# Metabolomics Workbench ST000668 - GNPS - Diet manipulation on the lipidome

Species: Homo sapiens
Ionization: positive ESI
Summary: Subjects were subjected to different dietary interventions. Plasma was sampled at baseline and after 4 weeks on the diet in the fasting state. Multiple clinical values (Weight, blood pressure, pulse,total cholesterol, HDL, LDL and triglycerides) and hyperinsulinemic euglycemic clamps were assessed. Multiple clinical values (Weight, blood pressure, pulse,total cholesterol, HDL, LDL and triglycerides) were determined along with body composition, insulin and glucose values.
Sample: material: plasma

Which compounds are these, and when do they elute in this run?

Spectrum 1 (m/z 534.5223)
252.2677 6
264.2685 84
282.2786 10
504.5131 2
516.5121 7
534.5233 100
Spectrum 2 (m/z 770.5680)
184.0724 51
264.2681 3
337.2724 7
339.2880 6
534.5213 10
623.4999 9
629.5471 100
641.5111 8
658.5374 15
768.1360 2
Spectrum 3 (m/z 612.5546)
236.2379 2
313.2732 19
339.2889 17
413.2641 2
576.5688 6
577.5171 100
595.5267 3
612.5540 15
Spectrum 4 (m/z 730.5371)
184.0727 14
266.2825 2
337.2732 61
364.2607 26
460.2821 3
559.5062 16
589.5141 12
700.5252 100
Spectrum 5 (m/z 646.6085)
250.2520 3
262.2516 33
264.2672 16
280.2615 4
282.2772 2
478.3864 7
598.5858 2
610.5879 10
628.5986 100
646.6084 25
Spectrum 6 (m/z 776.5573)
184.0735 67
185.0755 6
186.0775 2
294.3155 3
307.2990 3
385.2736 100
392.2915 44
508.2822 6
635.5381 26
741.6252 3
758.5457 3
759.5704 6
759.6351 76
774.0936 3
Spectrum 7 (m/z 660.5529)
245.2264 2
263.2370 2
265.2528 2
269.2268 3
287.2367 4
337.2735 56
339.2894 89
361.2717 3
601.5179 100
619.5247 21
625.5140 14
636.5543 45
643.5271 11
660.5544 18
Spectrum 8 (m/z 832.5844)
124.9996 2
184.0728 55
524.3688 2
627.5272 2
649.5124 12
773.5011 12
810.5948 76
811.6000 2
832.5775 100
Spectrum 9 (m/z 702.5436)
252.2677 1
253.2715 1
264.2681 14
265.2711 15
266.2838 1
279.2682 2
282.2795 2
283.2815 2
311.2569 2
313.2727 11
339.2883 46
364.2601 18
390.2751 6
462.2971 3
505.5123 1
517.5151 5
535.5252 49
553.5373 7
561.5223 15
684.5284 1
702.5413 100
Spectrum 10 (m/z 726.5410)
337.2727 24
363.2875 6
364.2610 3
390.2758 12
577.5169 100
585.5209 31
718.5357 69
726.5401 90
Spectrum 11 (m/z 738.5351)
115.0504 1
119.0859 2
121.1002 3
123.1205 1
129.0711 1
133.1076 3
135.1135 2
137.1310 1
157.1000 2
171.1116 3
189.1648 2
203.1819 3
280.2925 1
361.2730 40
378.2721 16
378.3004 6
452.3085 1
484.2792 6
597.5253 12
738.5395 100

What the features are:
1 (534.5223): Composition C35H68NO2+; not identified further. Class: Sphingolipids. RT 7.2 min.
Peaks: 534.5233 = C35H68NO2+ precursor | 516.5121 = C35H66NO+ (H2O lost) | 282.2786 = C18H36NO+ | 264.2685 = C18H34N+ | 252.2677 = C17H34N+
2 (770.5680): Composition C43H81NO8P+; not identified further. Class: Glycerophospholipids. RT 7.3 min.
Peaks: 658.5374 = C41H72NO5+ (C2H9O3P lost) | 629.5471 = C41H73O4+ (C2H8NO4P lost) | 534.5213 = C35H68NO2+ | 339.2880 = C21H39O3+ | 337.2724 = C21H37O3+ | 184.0724 = C5H15NO4P+
3 (612.5546): C37H74NO5+; most likely C37H70O5 as [M+NH4]+. No structure assigned. Class: Glycerolipids. RT 8.1 min.
Peaks: 612.5540 = C37H74NO5+ precursor | 577.5171 = C37H69O4+ (H2O + NH3 lost) | 339.2889 = C21H39O3+ | 313.2732 = C19H37O3+
4 (730.5371): Composition C40H77NO8P+; not identified further. Class: Glycerophospholipids. RT 6.9 min.
Peaks: 700.5252 = C39H75NO7P+ (CH2O lost) | 559.5062 = C37H67O3+ (C3H10NO5P lost) | 337.2732 = C21H37O3+ | 184.0727 = C5H15NO4P+
5 (646.6085): C42H80NO3+; most likely C42H79NO3 as [M+H]+. No structure assigned. Class: Sphingolipids. RT 8.2 min.
Peaks: 646.6084 = C42H80NO3+ precursor | 628.5986 = C42H78NO2+ (H2O lost) | 610.5879 = C42H76NO+ (2 H2O lost) | 280.2615 = C18H34NO+ | 264.2672 = C18H34N+ | 262.2516 = C18H32N+
6 (776.5573): Composition C45H79NO7P+; not identified further. Class: Glycerophospholipids. RT 7.3 min.
Peaks: 635.5381 = C43H71O3+ (C2H8NO4P lost) | 508.2822 = C27H43NO6P+ | 392.2915 = C20H43NO4P+ | 385.2736 = C25H37O3+ | 184.0735 = C5H15NO4P+
7 (660.5529): Composition C41H74NO5+; not identified further. Class: Glycerolipids. RT 7.7 min.
Peaks: 660.5544 = C41H74NO5+ precursor | 643.5271 = C41H71O5+ (NH3 lost) | 601.5179 = C39H69O4+ (C2H5NO lost) | 339.2894 = C21H39O3+ | 337.2735 = C21H37O3+ | 287.2367 = C20H31O+
8 (832.5844): Fragments are those of a phosphatidylcholine. Mass fits PC 40:7, C48H82NO8P, as [M+H]+. RT 7.1 min.
Peaks: 832.5775 = C48H83NO8P+ precursor | 184.0728 = C5H15NO4P+
9 (702.5436): C39H77NO7P+; most likely C39H76NO7P as [M+H]+. No structure assigned. Class: Glycerophospholipids. RT 7.3 min.
Peaks: 702.5413 = C39H77NO7P+ precursor | 561.5223 = C37H69O3+ (C2H8NO4P lost) | 462.2971 = C23H45NO6P+ | 390.2751 = C20H41NO4P+ | 364.2601 = C18H39NO4P+ | 339.2883 = C21H39O3+ | 313.2727 = C19H37O3+ | 282.2795 = C18H36NO+ | 279.2682 = C19H35O+ | 264.2681 = C18H34N+
10 (726.5410): C41H77NO7P+; most likely C41H76NO7P as [M+H]+. No structure assigned. Class: Glycerophospholipids. RT 6.9 min.
Peaks: 726.5401 = C41H77NO7P+ precursor | 585.5209 = C39H69O3+ (C2H8NO4P lost) | 577.5169 = C37H69O4+ (C4H8NO3P lost) | 390.2758 = C20H41NO4P+ | 363.2875 = C23H39O3+ | 337.2727 = C21H37O3+
11 (738.5351): C42H77NO7P+; most likely C42H76NO7P as [M+H]+. No structure assigned. Class: Glycerophospholipids. RT 7.1 min.
Peaks: 738.5395 = C42H77NO7P+ precursor | 597.5253 = C40H69O3+ (C2H8NO4P lost) | 484.2792 = C25H43NO6P+ | 378.3004 = C23H40NO3+ | 361.2730 = C23H37O3+ | 157.1000 = C12H13+ | 121.1002 = C9H13+ | 119.0859 = C9H11+
